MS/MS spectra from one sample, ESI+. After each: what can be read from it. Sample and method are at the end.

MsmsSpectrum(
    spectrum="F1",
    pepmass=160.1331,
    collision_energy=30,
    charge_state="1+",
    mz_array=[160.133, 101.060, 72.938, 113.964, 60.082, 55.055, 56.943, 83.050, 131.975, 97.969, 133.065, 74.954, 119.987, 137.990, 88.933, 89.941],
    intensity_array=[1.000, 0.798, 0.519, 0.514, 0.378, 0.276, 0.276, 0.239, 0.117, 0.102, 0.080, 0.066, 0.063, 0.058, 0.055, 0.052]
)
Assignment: Ion formula C8H18NO2+; adduct and structure open. tR 55 s.
Peak formulas, by exact mass: 160.133 precursor; 101.060 C5H9O2+; 83.050 C5H7O+; 60.082 C3H10N+; 55.055 C4H7+

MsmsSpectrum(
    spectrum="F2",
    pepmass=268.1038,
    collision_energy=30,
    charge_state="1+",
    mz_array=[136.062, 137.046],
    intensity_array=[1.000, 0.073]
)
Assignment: Best structure, with high confidence: Adenosine, Nc1ncnc2c1ncn2C1OC(CO)C(O)C1O (C10H13N5O4, [M+H]+). Likely class: Purine nucleosides. tR 89 s.
Possible structures for C10H13N5O4 [M+H]+ (probability): Adenosine, Nc1ncnc2c1ncn2C1OC(CO)C(O)C1O 0.92; something else 0.08
Peak formulas, by exact mass: 137.046 C5H5N4O+; 136.062 C5H6N5+ protonated adenine

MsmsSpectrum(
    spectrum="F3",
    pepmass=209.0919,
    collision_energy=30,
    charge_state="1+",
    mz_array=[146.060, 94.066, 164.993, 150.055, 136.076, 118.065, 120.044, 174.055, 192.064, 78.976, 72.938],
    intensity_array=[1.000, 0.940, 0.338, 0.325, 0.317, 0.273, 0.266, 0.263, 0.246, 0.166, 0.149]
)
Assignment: Best structure, with high confidence: Kynurenine, Nc1ccccc1C(=O)CC(N)C(=O)O (C10H12N2O3, [M+H]+). Likely class: Organooxygen compounds. tR 106 s.
Possible structures for C10H12N2O3 [M+H]+ (probability): Kynurenine, Nc1ccccc1C(=O)CC(N)C(=O)O 0.96; something else 0.04
Peak formulas, by exact mass: 174.055 C10H8NO2+; 150.055 C8H8NO2+; 146.060 C9H8NO+; 136.076 C8H10NO+; 120.044 C7H6NO+; 118.065 C8H8N+; 94.066 C6H8N+

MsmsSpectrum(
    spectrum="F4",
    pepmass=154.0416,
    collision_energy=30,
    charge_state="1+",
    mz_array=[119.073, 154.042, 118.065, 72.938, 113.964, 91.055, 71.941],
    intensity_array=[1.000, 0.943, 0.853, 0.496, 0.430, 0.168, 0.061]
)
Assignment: Ion formula C8H9ClN+; adduct and structure open. May be an in-source fragment. tR 121 s.
Peak formulas, by exact mass: 154.042 precursor; 119.073 C8H9N+•; 118.065 C8H8N+; 91.055 C7H7+

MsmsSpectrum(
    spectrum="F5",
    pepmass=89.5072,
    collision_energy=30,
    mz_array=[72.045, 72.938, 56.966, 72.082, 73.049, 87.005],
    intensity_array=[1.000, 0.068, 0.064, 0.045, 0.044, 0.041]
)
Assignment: Unassigned. tR 135 s.

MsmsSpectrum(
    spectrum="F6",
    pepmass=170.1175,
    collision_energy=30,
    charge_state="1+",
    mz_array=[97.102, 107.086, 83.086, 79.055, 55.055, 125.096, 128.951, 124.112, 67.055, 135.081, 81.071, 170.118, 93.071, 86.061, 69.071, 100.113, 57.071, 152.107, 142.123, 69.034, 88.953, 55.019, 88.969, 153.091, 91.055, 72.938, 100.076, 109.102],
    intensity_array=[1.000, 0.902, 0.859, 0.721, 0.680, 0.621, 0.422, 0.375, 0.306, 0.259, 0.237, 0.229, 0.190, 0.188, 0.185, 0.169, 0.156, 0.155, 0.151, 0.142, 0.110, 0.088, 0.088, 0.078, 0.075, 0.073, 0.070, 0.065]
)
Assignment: Level 3: related to the [M+H-H2O]+ ion of Azelaic acid, O=C(O)CCCCCCCC(=O)O, with +HN -O (-0.9840 Da). Ion formula C9H16NO2+. The link is tentative. tR 151 s.
Peak formulas, by exact mass: 170.118 precursor; 135.081 C9H11O+; 125.096 C8H13O+; 124.112 C8H14N+; 107.086 C8H11+; 100.113 C6H14N+; 97.102 C7H13+; 93.071 C7H9+; 91.055 C7H7+; 86.061 C4H8NO+; 83.086 C6H11+; 81.071 C6H9+; 79.055 C6H7+; 69.071 C5H9+; 69.034 C4H5O+; 67.055 C5H7+; 55.055 C4H7+; 55.019 C3H3O+

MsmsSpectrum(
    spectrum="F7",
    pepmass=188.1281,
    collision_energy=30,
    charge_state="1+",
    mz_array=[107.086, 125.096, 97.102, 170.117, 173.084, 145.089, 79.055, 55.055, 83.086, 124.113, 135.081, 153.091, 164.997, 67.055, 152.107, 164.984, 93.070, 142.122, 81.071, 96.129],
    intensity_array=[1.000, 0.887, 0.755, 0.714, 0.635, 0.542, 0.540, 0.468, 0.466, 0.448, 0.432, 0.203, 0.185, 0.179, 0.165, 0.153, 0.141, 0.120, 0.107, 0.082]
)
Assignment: C9H18NO3+; most likely C9H17NO3 as [M+H]+. No structure assigned. Likely class: Fatty Acyls. tR 153 s.
Possible structures for C9H17NO3 [M+H]+ (probability): 9-amino-9-oxononanoic acid, NC(=O)CCCCCCCC(=O)O 0.52; 8-amino-7-oxononanoic acid, CC(N)C(=O)CCCCCC(=O)O 0.07; 8-amino-2-methyl-8-oxooctanoic acid, CC(CCCCCC(N)=O)C(=O)O 0.05; something else 0.36
Peak formulas, by exact mass: 170.117 C9H16NO2+; 153.091 C9H13O2+; 152.107 C9H14NO+; 135.081 C9H11O+; 125.096 C8H13O+; 124.113 C8H14N+; 107.086 C8H11+; 97.102 C7H13+; 93.070 C7H9+; 83.086 C6H11+; 81.071 C6H9+; 79.055 C6H7+; 67.055 C5H7+; 55.055 C4H7+

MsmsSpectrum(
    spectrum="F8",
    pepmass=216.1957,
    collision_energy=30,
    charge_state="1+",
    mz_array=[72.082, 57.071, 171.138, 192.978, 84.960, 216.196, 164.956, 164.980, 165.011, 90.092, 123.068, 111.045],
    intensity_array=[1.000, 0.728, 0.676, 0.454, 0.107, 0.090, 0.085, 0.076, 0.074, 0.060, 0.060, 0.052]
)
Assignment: C12H26NO2+; most likely C12H25NO2 as [M+H]+. No structure assigned. tR 193 s.
Peak formulas, by exact mass: 216.196 precursor; 171.138 C10H19O2+; 90.092 C4H12NO+; 72.082 C4H10N+; 57.071 C4H9+

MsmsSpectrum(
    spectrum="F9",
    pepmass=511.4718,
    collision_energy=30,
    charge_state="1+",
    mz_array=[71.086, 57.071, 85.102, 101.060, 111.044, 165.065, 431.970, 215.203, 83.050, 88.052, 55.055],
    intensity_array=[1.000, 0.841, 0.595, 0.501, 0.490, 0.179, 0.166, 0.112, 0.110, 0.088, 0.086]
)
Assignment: Ion formula C32H63O4+; adduct and structure open. Likely class: Fatty Acyls. tR 320 s.
Peak formulas, by exact mass: 111.044 C6H7O2+; 101.060 C5H9O2+; 85.102 C6H13+; 83.050 C5H7O+; 71.086 C5H11+; 57.071 C4H9+; 55.055 C4H7+

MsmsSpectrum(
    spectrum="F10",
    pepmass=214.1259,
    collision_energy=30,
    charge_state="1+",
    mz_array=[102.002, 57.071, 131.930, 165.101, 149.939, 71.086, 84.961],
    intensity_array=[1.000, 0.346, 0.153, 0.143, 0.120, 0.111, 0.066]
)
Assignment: Best structure, with high confidence: Octhilinone, CCCCCCCCn1sccc1=O (C11H19NOS, [M+H]+). tR 381 s.
Possible structures for C11H19NOS [M+H]+ (probability): Octhilinone, CCCCCCCCn1sccc1=O 0.93; something else 0.07
Peak formulas, by exact mass: 102.002 C3H4NOS+; 71.086 C5H11+; 57.071 C4H9+

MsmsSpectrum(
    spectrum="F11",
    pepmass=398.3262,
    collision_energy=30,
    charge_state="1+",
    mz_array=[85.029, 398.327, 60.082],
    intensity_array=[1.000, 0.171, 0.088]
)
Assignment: Ion formula C23H44NO4+; adduct and structure open. Likely class: Fatty Acyls. tR 388 s.
Peak formulas, by exact mass: 398.327 precursor; 85.029 C4H5O2+; 60.082 C3H10N+

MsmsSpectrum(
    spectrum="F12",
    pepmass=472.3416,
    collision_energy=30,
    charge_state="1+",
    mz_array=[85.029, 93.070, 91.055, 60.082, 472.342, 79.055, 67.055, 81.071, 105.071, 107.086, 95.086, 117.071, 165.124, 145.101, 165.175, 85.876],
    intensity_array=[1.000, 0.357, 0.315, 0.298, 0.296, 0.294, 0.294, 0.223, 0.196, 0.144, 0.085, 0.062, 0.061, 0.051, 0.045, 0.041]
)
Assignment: Ion formula C29H46NO4+; adduct and structure open. Likely class: Fatty Acyls. tR 401 s.
Peak formulas, by exact mass: 472.342 precursor; 145.101 C11H13+; 117.071 C9H9+; 107.086 C8H11+; 105.071 C8H9+; 95.086 C7H11+; 93.070 C7H9+; 91.055 C7H7+; 85.029 C4H5O2+; 81.071 C6H9+; 79.055 C6H7+; 67.055 C5H7+; 60.082 C3H10N+

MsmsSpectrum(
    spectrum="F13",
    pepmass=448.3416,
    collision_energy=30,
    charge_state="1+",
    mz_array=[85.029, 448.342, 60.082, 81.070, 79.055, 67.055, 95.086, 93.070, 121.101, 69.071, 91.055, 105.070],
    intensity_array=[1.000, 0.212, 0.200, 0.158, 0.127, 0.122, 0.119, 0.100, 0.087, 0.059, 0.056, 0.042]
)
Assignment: C27H45NO4, seen as [M+H]+: CAR 20:4. Belongs to acylcarnitine. tR 405 s.
Peak formulas, by exact mass: 448.342 precursor; 121.101 C9H13+; 105.070 C8H9+; 95.086 C7H11+; 93.070 C7H9+; 91.055 C7H7+; 85.029 C4H5O2+; 81.070 C6H9+; 79.055 C6H7+; 69.071 C5H9+; 67.055 C5H7+; 60.082 C3H10N+

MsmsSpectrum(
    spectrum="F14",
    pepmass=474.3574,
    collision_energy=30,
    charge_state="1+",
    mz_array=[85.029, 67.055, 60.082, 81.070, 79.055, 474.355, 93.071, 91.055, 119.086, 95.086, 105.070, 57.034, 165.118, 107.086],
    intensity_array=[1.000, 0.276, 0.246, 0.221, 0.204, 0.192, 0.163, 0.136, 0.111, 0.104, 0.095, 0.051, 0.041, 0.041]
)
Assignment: Ion formula C29H48NO4+; adduct and structure open. Likely class: Fatty Acyls. tR 415 s.
Peak formulas, by exact mass: 474.355 precursor; 119.086 C9H11+; 107.086 C8H11+; 105.070 C8H9+; 95.086 C7H11+; 93.071 C7H9+; 91.055 C7H7+; 85.029 C4H5O2+; 81.070 C6H9+; 79.055 C6H7+; 67.055 C5H7+; 60.082 C3H10N+; 57.034 C3H5O+

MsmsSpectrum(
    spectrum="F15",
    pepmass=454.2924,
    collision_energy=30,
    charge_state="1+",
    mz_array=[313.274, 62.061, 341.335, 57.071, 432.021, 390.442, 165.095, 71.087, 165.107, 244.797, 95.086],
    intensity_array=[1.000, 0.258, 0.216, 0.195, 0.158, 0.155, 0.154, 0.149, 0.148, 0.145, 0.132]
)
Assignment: [M+H]+ of LPE 16:0, C21H44NO7P (rule-based lipid annotation). tR 466 s.
Peak formulas, by exact mass: 313.274 C19H37O3+; 95.086 C7H11+; 71.087 C5H11+; 62.061 C2H8NO+; 57.071 C4H9+

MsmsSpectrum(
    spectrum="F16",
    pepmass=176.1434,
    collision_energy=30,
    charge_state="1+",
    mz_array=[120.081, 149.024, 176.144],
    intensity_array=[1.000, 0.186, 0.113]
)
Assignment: Ion formula C12H18N+; adduct and structure open. tR 467 s.
Peak formulas, by exact mass: 176.144 precursor; 120.081 C8H10N+

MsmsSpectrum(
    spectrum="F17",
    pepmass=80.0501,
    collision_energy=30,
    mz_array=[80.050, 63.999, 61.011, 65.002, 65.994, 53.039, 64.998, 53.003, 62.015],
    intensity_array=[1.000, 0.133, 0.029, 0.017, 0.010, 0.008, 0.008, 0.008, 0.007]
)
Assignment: Unassigned. tR 486 s.

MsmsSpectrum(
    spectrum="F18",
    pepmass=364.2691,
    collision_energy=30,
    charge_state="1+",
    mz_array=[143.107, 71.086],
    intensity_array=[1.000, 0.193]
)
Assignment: C18H38NO6+; most likely C18H34O6 as [M+NH4]+. No structure assigned. tR 519 s.
Possible structures for C18H34O6 [M+NH4]+ (probability): CCC(CC)C(=O)OCCOCCOCCOC(=O)C(CC)CC 0.10; CCC(C)(C)C(=O)OCCOCCOCCOC(=O)C(C)(C)CC 0.07; something else 0.83
Peak formulas, by exact mass: 143.107 C8H15O2+; 71.086 C5H11+

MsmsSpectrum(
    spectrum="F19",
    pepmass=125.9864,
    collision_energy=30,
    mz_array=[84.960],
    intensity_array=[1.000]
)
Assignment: Unknown. tR 523 s.

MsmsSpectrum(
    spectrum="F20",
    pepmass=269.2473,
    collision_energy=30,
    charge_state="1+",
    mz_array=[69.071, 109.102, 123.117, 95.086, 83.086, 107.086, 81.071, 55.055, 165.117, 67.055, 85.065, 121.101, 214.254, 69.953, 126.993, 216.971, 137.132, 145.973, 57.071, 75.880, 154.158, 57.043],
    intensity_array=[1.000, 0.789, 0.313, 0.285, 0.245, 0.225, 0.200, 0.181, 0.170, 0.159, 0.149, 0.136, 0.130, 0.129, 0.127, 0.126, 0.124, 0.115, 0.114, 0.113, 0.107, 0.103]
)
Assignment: Ion formula C17H33O2+; adduct and structure open. tR 524 s.
Peak formulas, by exact mass: 137.132 C10H17+; 123.117 C9H15+; 121.101 C9H13+; 109.102 C8H13+; 107.086 C8H11+; 95.086 C7H11+; 85.065 C5H9O+; 83.086 C6H11+; 81.071 C6H9+; 69.071 C5H9+; 67.055 C5H7+; 57.071 C4H9+; 55.055 C4H7+

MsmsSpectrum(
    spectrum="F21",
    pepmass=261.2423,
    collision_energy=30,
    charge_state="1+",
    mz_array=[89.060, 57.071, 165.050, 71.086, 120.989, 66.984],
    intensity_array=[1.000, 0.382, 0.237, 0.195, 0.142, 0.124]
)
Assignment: C15H33O3+; most likely C15H32O3 as [M+H]+. No structure assigned. Likely class: Organooxygen compounds. tR 541 s.
Possible structures for C15H32O3 [M+H]+ (probability): 2-(2-undecoxyethoxy)ethanol, CCCCCCCCCCCOCCOCCO 0.46; something else 0.54
Peak formulas, by exact mass: 71.086 C5H11+; 57.071 C4H9+

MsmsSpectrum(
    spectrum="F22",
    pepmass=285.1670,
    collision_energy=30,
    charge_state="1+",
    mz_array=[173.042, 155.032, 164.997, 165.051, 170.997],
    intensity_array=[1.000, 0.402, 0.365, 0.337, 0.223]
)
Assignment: Not annotated. tR 541 s.

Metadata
Species: Homo sapiens
MS platform: Thermo Q Exactive Orbitrap
Strain: T24 bladder cancer cell line
Treatment: normoxia (control)
Method: positive mode, reversed phase
Material: cultured cells
Time: 24 h
Sample: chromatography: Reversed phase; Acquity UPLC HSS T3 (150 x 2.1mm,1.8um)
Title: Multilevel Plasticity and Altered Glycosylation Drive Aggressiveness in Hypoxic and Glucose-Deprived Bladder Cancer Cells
